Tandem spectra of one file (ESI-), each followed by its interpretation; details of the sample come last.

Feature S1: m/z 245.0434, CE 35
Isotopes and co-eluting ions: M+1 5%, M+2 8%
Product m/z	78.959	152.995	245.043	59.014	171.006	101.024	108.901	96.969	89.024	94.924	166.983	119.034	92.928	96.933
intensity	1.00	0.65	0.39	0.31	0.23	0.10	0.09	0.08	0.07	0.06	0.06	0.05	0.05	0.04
Composition C6H14O8P-; not identified further. Class: Organic phosphoric acids and derivatives. (p = 0.97). tR 5.4 min.
Peak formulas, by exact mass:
  59.014: C2H3O2-
  78.959: O3P-
  89.024: C3H5O3-
  96.969: H2O4P-
  101.024: C4H5O3-
  119.034: C4H7O4-
  152.995: C3H6O5P-
  171.006: C3H8O6P-
  245.043: C6H14O8P- precursor

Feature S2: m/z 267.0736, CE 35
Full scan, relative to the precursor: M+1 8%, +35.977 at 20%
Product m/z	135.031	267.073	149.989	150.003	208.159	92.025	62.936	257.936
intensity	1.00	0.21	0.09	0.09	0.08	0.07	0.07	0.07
Likely formula C10H12N4O5 ([M-H]-, ion C10H11N4O5-). (p = 0.95). tR 5.2 min.
Ranked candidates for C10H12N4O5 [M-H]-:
  Allopurinol riboside, OCC1OC(n2ncc3c(O)ncnc32)C(O)C1O, p=0.29
  Inosine, O=c1nc[nH]c2c1ncn2C1OC(CO)C(O)C1O, p=0.15
  O=c1ncn(C2OC(CO)C(O)C2O)c2nc[nH]c12, p=0.07
  not listed, p=0.49
Peak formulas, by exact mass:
  92.025: C4H2N3-
  135.031: C5H3N4O-
  267.073: C10H11N4O5- precursor

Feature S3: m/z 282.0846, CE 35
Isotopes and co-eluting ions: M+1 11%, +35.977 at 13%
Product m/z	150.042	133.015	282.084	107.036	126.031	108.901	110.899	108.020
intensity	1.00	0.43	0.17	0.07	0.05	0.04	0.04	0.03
C10H13N5O5, seen as [M-H]-. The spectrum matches Guanosine, Nc1nc(=O)c2ncn(C3OC(CO)C(O)C3O)c2[nH]1 (MSI level 2). tR 5.3 min.
Peak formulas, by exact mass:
  107.036: C4H3N4-
  108.020: C4H2N3O-
  126.031: C4H4N3O2-
  150.042: C5H4N5O- (*n1cnc2c(=O)nc(N)[nH]c21)
  282.084: C10H12N5O5- precursor

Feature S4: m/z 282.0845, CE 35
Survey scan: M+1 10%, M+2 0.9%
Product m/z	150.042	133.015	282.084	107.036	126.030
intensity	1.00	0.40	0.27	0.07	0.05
Guanosine, C10H13N5O5, [M-H]-, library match (level 2). SMILES Nc1nc(=O)c2ncn(C3OC(CO)C(O)C3O)c2[nH]1. tR 5.2 min.
Peak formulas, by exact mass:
  107.036: C4H3N4-
  126.030: C4H4N3O2-
  150.042: C5H4N5O- (*n1cnc2c(=O)nc(N)[nH]c21)
  282.084: C10H12N5O5- precursor

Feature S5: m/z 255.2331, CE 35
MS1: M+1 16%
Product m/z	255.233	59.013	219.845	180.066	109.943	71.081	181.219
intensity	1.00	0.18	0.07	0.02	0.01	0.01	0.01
Composition C16H31O2-; not identified further. (p = 0.92). tR 5.4 min.
Ranked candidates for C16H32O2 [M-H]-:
  tetradecan-2-yl acetate, CCCCCCCCCCCCC(C)OC(C)=O, p=0.08
  Tetradecyl acetate, CCCCCCCCCCCCCCOC(C)=O, p=0.05
  tetradecan-6-yl acetate, CCCCCCCCC(CCCCC)OC(C)=O, p=0.04
  tetradecan-7-yl acetate, CCCCCCCC(CCCCCC)OC(C)=O, p=0.04
  not listed, p=0.79
Peak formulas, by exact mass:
  59.013: C2H3O2-
  255.233: C16H31O2- precursor

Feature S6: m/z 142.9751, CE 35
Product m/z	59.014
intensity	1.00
Composition C2H4ClO5-; not identified further. This ion alone may not settle the call. (p = 0.90). tR 5.3 min.

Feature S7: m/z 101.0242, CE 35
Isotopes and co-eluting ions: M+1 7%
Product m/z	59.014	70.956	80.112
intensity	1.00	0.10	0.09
Composition C4H5O3-; not identified further. May be an in-source fragment. (p = 1.00). tR 5.3 min.
Peak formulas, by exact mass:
  59.014: C2H3O2-

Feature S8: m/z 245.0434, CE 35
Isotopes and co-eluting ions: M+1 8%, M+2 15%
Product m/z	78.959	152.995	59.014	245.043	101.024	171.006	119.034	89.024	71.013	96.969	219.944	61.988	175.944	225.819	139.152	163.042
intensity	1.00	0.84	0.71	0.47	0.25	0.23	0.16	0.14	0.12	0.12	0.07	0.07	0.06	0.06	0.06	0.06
Composition C6H14O8P-; not identified further. (p = 0.97). tR 5.3 min.
Peak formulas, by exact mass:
  59.014: C2H3O2-
  71.013: C3H3O2-
  78.959: O3P-
  89.024: C3H5O3-
  96.969: H2O4P-
  101.024: C4H5O3-
  119.034: C4H7O4-
  152.995: C3H6O5P-
  171.006: C3H8O6P-
  245.043: C6H14O8P- precursor

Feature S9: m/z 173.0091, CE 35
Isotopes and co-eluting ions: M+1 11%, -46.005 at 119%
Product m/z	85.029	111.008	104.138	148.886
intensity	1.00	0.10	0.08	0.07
Composition C6H5O6-; not identified further. (p = 1.00). tR 5.2 min.
Peak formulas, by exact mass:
  85.029: C4H5O2-
  111.008: C5H3O3-

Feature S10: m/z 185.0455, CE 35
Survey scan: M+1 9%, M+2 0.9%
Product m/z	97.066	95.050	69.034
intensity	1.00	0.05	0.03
Likely formula C8H10O5 ([M-H]-, ion C8H9O5-). (p = 0.97). tR 5.1 min.
Ranked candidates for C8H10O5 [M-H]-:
  3-(2-hydroxy-4-methyl-5-oxo-2H-furan-3-yl)propanoic acid, CC1=C(CCC(=O)O)C(O)OC1=O, p=0.10
  not listed, p=0.90
Peak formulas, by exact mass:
  95.050: C6H7O-
  97.066: C6H9O-

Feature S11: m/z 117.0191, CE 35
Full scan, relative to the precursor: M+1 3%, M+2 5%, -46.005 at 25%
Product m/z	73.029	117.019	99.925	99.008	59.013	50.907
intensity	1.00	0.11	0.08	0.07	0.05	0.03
Composition C4H5O4-; not identified further. (p = 1.00). tR 5.5 min.
Peak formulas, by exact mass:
  59.013: C2H3O2-
  73.029: C3H5O2-
  99.008: C4H3O3-
  117.019: C4H5O4- precursor

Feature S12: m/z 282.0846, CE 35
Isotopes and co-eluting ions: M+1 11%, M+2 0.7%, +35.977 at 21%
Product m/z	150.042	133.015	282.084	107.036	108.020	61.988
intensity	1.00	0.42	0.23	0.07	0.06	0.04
Neutral formula C10H13N5O5 ([M-H]-); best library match Guanosine, SMILES Nc1nc(=O)c2ncn(C3OC(CO)C(O)C3O)c2[nH]1. tR 5.1 min.
Peak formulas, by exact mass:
  107.036: C4H3N4-
  108.020: C4H2N3O-
  150.042: C5H4N5O- (*n1cnc2c(=O)nc(N)[nH]c21)
  282.084: C10H12N5O5- precursor

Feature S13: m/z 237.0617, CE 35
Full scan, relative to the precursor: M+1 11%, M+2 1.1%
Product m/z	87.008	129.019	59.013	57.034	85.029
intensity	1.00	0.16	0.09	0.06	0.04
Composition C8H13O8-; not identified further. (p = 1.00). tR 5.3 min.
Peak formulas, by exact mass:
  57.034: C3H5O-
  59.013: C2H3O2-
  85.029: C4H5O2-
  87.008: C3H3O3-
  129.019: C5H5O4-

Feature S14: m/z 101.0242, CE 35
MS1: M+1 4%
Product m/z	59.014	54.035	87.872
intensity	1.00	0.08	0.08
Composition C4H5O3-; not identified further. (p = 1.00). tR 5.2 min.
Peak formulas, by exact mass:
  59.014: C2H3O2-

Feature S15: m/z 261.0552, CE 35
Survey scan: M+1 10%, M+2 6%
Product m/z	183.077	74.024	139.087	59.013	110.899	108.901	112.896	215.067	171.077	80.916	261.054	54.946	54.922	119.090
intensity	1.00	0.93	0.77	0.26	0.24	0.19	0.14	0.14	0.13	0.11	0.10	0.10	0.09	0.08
Likely formula C9H14N2O5S ([M-H]-, ion C9H13N2O5S-). Class: Carboxylic acids and derivatives. (p = 0.98). tR 5.3 min.
Ranked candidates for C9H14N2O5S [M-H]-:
  O=C(O)CNC(=O)C1CCSCC(C(=O)O)N1 (in silico), p=0.13
  O=C(O)C(CS)NC(=O)C1CCCN1C(=O)O (in silico), p=0.04
  not listed, p=0.83
Peak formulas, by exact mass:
  59.013: C2H3O2-
  74.024: C2H4NO2-
  139.087: C7H11N2O-
  171.077: C7H11N2O3-
  183.077: C8H11N2O3-
  215.067: C8H11N2O5-
  261.054: C9H13N2O5S- precursor

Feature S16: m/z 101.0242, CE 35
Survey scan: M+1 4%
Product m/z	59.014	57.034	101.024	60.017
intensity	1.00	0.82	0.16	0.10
Composition C4H5O3-; not identified further. May be an in-source fragment. (p = 1.00). tR 5.4 min.
Peak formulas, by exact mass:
  57.034: C3H5O-
  59.014: C2H3O2-
  101.024: C4H5O3- precursor

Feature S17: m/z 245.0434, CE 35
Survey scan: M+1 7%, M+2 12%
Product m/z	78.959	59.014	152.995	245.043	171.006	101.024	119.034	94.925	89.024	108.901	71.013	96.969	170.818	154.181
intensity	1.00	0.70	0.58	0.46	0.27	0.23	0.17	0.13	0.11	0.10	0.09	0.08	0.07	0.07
Composition C6H14O8P-; not identified further. (p = 0.97). tR 5.2 min.
Peak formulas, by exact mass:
  59.014: C2H3O2-
  71.013: C3H3O2-
  78.959: O3P-
  89.024: C3H5O3-
  96.969: H2O4P-
  101.024: C4H5O3-
  119.034: C4H7O4-
  152.995: C3H6O5P-
  171.006: C3H8O6P-
  245.043: C6H14O8P- precursor

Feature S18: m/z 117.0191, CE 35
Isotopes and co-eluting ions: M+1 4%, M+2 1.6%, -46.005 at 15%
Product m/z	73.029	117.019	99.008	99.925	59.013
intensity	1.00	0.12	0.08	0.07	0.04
Composition C4H5O4-; not identified further. (p = 1.00). tR 5.3 min.
Peak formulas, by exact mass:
  73.029: C3H5O2-
  99.008: C4H3O3-
  117.019: C4H5O4- precursor

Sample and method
Organism: Vibrio cholerae
MS platform: Thermo Fusion Orbitrap
Strain: N16961 background
Material: bacterial cells
Method: hilic neg
This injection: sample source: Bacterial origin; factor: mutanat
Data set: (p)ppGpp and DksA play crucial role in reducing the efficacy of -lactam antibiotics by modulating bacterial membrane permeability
